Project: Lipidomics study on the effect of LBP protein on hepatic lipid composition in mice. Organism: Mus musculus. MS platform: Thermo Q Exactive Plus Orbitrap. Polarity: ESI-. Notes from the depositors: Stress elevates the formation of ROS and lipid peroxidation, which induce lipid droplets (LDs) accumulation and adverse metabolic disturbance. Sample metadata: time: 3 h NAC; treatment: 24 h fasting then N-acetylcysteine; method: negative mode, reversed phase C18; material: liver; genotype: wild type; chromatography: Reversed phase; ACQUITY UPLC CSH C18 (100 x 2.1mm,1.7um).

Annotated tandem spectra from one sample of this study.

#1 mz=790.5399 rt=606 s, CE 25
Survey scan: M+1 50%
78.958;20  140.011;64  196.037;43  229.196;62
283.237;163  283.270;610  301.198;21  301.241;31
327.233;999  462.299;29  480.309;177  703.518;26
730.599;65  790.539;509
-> Ion C45H77NO8P-, likely [M-H]- of C45H78NO8P; structure open. Likely class: Glycerophospholipids. Estimated probability 1.00.
Assigned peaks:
140.011 C2H7NO4P-
196.037 C5H11NO5P-
229.196 C17H25-
327.233 C22H31O2-
480.309 C23H47NO7P-
790.539 precursor

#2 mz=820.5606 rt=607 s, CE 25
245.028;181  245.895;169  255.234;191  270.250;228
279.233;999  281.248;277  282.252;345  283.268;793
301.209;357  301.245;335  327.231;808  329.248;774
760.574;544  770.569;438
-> Not annotated.

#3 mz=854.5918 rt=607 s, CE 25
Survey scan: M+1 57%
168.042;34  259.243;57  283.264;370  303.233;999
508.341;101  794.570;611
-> [M+HCOO]- of PC 18:0_20:4, C46H84NO8P (rule-based lipid annotation). Double-bond positions are not determined.
Assigned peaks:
259.243 C19H31-
283.264 C18H35O2-
303.233 C20H31O2-
508.341 C25H51NO7P-
794.570 C45H81NO8P- loss of C2H4O2

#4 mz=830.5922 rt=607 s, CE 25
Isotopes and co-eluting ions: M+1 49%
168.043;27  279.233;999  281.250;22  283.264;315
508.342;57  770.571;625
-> PC 18:0_18:2, C44H84NO8P, [M+HCOO]-; phosphatidylcholine by its class-specific fragments. Double-bond positions are not determined.
Assigned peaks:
279.233 C18H31O2-
283.264 C18H35O2-
508.342 C25H51NO7P-
770.571 C43H81NO8P- loss of C2H4O2

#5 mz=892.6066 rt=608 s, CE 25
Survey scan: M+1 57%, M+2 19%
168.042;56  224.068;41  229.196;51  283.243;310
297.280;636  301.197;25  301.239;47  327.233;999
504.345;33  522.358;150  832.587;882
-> Head-group and chain ions give phosphatidylcholine: PC 19:0_22:6, C49H86NO8P, [M+HCOO]-. Double-bond positions are not determined.
Assigned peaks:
168.042 C4H11NO4P-
224.068 C7H15NO5P-
229.196 C17H25-
283.243 C21H31-
297.280 C19H37O2-
301.239 C17H33O4-
327.233 C22H31O2-
522.358 C33H48NO4-
832.587 C48H83NO8P- loss of C2H4O2

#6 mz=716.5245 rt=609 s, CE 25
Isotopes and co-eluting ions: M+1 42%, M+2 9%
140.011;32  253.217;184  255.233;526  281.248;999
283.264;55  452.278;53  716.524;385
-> Level 3: PE 16:0_18:1 | C39H76NO8P | [M-H]-. Chain lengths come from the fragments; sn-positions and double-bond positions are open.
Assigned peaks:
253.217 C16H29O2-
255.233 C16H31O2-
281.248 C18H33O2-
283.264 C18H35O2-
452.278 C21H43NO7P-
716.524 precursor

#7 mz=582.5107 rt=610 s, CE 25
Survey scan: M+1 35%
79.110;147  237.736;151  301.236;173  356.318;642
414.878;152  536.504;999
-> Composition C35H68NO5-; not identified further. Likely class: Sphingolipids. Estimated probability 1.00.
Assigned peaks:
356.318 C21H42NO3-
536.504 C34H66NO3- loss of CH2O2

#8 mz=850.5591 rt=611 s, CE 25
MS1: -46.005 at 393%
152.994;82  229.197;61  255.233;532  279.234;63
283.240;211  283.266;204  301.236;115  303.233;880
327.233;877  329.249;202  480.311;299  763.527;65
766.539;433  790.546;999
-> phosphatidylserine; PS 41:5; C47H82NO10P; [M-H]-. Only the total of carbons and double bonds is known.
Assigned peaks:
229.197 C17H25-
255.233 C16H31O2-
303.233 C20H31O2-
327.233 C22H31O2-
329.249 C22H33O2-
480.311 C30H42NO4-
763.527 C44H76O8P- loss of C3H5NO2
766.539 C43H77NO8P- loss of C4H4O2

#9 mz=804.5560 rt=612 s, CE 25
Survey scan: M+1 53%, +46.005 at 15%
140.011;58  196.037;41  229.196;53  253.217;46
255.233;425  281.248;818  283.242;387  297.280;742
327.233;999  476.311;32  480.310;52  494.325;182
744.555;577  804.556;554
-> [M-H]- of PE 19:0_22:6, C46H80NO8P (rule-based lipid annotation).
Assigned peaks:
140.011 C2H7NO4P-
196.037 C5H11NO5P-
229.196 C17H25-
253.217 C16H29O2-
255.233 C16H31O2-
281.248 C18H33O2-
283.242 C21H31-
297.280 C19H37O2-
327.233 C22H31O2-
480.310 C23H47NO7P-
494.325 C24H49NO7P-
804.556 precursor

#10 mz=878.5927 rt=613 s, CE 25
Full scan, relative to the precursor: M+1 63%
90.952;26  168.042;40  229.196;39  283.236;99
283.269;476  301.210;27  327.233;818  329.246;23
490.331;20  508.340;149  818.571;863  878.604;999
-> Ion C49H85NO10P-, likely [M+HCOO]- of C48H84NO8P; structure open. Likely class: Glycerophospholipids. Estimated probability 0.97.
Assigned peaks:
229.196 C17H25-
327.233 C22H31O2-
508.340 C25H51NO7P-
818.571 C47H81NO8P- loss of C2H4O2

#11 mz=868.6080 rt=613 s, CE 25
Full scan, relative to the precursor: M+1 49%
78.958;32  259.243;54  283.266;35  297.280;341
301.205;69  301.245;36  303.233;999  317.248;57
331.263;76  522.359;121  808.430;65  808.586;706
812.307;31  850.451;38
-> Head-group and chain ions give phosphatidylcholine: PC 19:0_20:4, C47H86NO8P, [M+HCOO]-.
Assigned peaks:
259.243 C19H31-
297.280 C19H37O2-
303.233 C20H31O2-
317.248 C21H33O2-
331.263 C22H35O2-
808.586 C46H83NO8P- loss of C2H4O2

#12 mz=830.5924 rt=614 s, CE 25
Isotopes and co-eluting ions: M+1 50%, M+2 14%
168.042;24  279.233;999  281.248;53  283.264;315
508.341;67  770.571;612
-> phosphatidylcholine; PC 18:0_18:2; C44H84NO8P; [M+HCOO]-. Double-bond positions are not determined.
Assigned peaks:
279.233 C18H31O2-
281.248 C18H33O2-
283.264 C18H35O2-
508.341 C25H51NO7P-
770.571 C43H81NO8P- loss of C2H4O2

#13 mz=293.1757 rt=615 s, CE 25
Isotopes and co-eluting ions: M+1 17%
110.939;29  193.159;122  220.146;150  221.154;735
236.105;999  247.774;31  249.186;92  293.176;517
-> Composition C17H25O4-; not identified further. Estimated probability 1.00.
Assigned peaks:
193.159 C13H21O-
220.146 C14H20O2-•
221.154 C14H21O2- loss of C3H4O2
236.105 C13H16O4-•
249.186 C16H25O2- loss of CO2
293.176 precursor

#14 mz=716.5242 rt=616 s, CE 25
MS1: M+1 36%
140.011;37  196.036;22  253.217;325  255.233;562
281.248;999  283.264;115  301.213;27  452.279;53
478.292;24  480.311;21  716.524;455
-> Fragments are those of a phosphatidylethanolamine. Mass fits PE 16:0_18:1, C39H76NO8P, as [M-H]-.
Assigned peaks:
253.217 C16H29O2-
255.233 C16H31O2-
281.248 C18H33O2-
283.264 C18H35O2-
716.524 precursor

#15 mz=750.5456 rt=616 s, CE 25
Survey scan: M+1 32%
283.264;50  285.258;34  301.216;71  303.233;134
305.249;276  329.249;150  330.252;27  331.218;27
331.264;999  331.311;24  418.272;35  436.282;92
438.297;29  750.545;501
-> Ion C43H77NO7P-, likely [M-H]- of C43H78NO7P; structure open. Likely class: Glycerophospholipids. Estimated probability 0.94.
Assigned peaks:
283.264 C18H35O2-
303.233 C20H31O2-
305.249 C20H33O2-
329.249 C22H33O2-
331.264 C22H35O2-
436.282 C21H43NO6P-
750.545 precursor

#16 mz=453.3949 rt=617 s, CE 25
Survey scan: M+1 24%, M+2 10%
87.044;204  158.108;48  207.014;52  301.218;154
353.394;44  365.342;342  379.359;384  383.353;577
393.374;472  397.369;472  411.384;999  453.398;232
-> Composition C28H53O4-; not identified further. Likely class: Fatty Acyls. Estimated probability 0.99.
Assigned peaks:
87.044 C4H7O2-
365.342 C24H45O2- loss of C4H8O2
379.359 C25H47O2- loss of C3H6O2
383.353 C24H47O3- loss of C4H6O
393.374 C26H49O2- loss of C2H4O2
397.369 C25H49O3- loss of C3H4O
411.384 C26H51O3- loss of C2H2O
453.398 precursor

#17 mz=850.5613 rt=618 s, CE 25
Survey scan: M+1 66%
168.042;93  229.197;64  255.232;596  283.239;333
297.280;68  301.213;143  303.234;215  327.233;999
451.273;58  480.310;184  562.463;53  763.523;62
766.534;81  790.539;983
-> PC 16:0_22:6, C46H80NO8P, [M+HCOO]-; phosphatidylcholine by its class-specific fragments. Double-bond positions are not determined.
Assigned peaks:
168.042 C4H11NO4P-
229.197 C17H25-
255.232 C16H31O2-
297.280 C19H37O2-
303.234 C20H31O2-
327.233 C22H31O2-
480.310 C23H47NO7P-
562.463 C38H60NO2-
790.539 C45H77NO8P- loss of C2H4O2

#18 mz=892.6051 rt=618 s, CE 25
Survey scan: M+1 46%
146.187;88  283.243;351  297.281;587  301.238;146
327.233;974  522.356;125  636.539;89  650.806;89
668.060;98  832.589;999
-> Head-group and chain ions give phosphatidylcholine: PC 19:0_22:6, C49H86NO8P, [M+HCOO]-.
Assigned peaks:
283.243 C21H31-
297.281 C19H37O2-
301.238 C17H33O4-
327.233 C22H31O2-
522.356 C26H53NO7P-

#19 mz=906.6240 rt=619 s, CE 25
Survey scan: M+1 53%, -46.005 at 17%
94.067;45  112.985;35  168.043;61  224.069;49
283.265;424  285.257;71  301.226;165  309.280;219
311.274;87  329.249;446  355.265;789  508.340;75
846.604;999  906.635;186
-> Level 3: PC 42:6 | C50H88NO8P | [M+HCOO]-.
Assigned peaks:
94.067 C6H8N-
168.043 C4H11NO4P-
224.069 C7H15NO5P-
283.265 C18H35O2-
309.280 C20H37O2-
311.274 C23H35-
329.249 C22H33O2-
355.265 C24H35O2-
508.340 C25H51NO7P-

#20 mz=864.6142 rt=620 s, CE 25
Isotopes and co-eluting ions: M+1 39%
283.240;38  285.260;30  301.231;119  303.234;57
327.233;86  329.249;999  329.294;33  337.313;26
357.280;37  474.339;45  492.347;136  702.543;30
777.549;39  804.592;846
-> Ion C49H87NO9P-, likely [M+HCOO]- of C48H86NO7P; structure open. Likely class: Glycerophospholipids. Estimated probability 0.95.
Assigned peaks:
303.234 C20H31O2-
327.233 C22H31O2-
329.249 C22H33O2-
804.592 C47H83NO7P- loss of C2H4O2

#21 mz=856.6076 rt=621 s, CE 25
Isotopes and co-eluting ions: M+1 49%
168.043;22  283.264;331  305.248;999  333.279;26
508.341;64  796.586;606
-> phosphatidylcholine; PC 18:0_20:3; C46H86NO8P; [M+HCOO]-. Chain lengths come from the fragments; sn-positions and double-bond positions are open.
Assigned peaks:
283.264 C18H35O2-
305.248 C20H33O2-
508.341 C25H51NO7P-
796.586 C45H83NO8P- loss of C2H4O2

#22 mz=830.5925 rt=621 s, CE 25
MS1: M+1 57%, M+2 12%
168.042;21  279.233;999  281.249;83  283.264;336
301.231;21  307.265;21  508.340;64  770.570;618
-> PC 18:0_18:2, C44H84NO8P, [M+HCOO]-; phosphatidylcholine by its class-specific fragments.
Assigned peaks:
279.233 C18H31O2-
281.249 C18H33O2-
283.264 C18H35O2-
508.340 C25H51NO7P-
770.570 C43H81NO8P- loss of C2H4O2

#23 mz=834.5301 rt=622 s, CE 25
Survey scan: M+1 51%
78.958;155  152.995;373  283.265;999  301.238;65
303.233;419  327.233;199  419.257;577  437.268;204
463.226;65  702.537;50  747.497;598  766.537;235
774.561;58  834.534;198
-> [M-H]- of PS 18:0_22:6, C46H78NO10P (rule-based lipid annotation). Chain lengths come from the fragments; sn-positions and double-bond positions are open.
Assigned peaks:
152.995 C3H6O5P-
301.238 C17H33O4-
303.233 C20H31O2-
327.233 C22H31O2-
419.257 C21H40O6P-
437.268 C21H42O7P-
463.226 C25H36O6P-
747.497 C43H72O8P- loss of C3H5NO2
834.534 precursor

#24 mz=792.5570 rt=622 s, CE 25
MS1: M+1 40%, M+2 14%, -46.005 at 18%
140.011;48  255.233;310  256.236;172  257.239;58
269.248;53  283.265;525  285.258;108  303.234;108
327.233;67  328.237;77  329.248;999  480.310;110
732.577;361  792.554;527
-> Lipid: PE 18:0_22:5 (C45H80NO8P, [M-H]-). Chain lengths come from the fragments; sn-positions and double-bond positions are open.
Assigned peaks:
140.011 C2H7NO4P-
255.233 C16H31O2-
269.248 C17H33O2-
285.258 C21H33-
327.233 C22H31O2-
329.248 C22H33O2-
480.310 C23H47NO7P-
792.554 precursor

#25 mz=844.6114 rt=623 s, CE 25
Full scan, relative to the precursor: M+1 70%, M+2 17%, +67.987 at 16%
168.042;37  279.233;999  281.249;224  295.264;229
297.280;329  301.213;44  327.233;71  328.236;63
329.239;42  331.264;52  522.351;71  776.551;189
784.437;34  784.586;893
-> Ion C46H87NO10P-, likely [M+HCOO]- of C45H86NO8P; structure open. Likely class: Glycerophospholipids. Estimated probability 0.95.
Assigned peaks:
279.233 C18H31O2-
281.249 C18H33O2-
295.264 C19H35O2-
297.280 C19H37O2-
327.233 C22H31O2-
331.264 C22H35O2-
784.586 C44H83NO8P- loss of C2H4O2

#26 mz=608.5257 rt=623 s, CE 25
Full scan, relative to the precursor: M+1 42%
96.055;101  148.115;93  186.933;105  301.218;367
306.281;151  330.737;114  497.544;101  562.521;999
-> Composition C37H70NO5-; not identified further. Likely class: Sphingolipids. Estimated probability 1.00.
Assigned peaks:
301.218 C20H29O2-
562.521 C36H68NO3- loss of CH2O2

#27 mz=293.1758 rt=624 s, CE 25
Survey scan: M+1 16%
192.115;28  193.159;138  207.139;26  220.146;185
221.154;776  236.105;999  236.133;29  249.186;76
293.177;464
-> Composition C17H25O4-; not identified further. Estimated probability 1.00.
Assigned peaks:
193.159 C13H21O-
220.146 C14H20O2-•
221.154 C14H21O2- loss of C3H4O2
236.105 C13H16O4-•
249.186 C16H25O2- loss of CO2
293.177 precursor

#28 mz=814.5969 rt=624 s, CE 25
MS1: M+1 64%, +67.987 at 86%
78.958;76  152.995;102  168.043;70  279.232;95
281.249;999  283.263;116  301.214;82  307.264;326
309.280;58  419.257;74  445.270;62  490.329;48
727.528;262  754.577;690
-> Ion C45H85NO9P-, likely [M+HCOO]- of C44H84NO7P; structure open. Likely class: Glycerophospholipids. Estimated probability 0.94.
Assigned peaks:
152.995 C3H6O5P-
168.043 C4H11NO4P-
279.232 C18H31O2-
281.249 C18H33O2-
283.263 C18H35O2-
307.264 C20H35O2-
309.280 C20H37O2-
419.257 C21H40O6P-
490.329 C25H49NO6P-
727.528 C41H76O8P- loss of C4H9NO
754.577 C43H81NO7P- loss of C2H4O2

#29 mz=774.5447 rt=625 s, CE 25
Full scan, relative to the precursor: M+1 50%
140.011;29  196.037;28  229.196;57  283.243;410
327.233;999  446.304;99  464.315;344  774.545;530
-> Composition C45H77NO7P-; not identified further. Likely class: Glycerophospholipids. Estimated probability 1.00.
Assigned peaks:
229.196 C17H25-
283.243 C21H31-
327.233 C22H31O2-
446.304 C23H45NO5P-
464.315 C23H47NO6P-
774.545 precursor

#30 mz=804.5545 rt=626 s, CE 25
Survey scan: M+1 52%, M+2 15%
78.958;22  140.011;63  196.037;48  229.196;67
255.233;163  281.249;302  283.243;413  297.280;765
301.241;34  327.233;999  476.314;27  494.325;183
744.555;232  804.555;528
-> Lipid: PE 19:0_22:6 (C46H80NO8P, [M-H]-).
Assigned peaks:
140.011 C2H7NO4P-
196.037 C5H11NO5P-
229.196 C17H25-
255.233 C16H31O2-
281.249 C18H33O2-
283.243 C21H31-
297.280 C19H37O2-
327.233 C22H31O2-
494.325 C24H49NO7P-
804.555 precursor
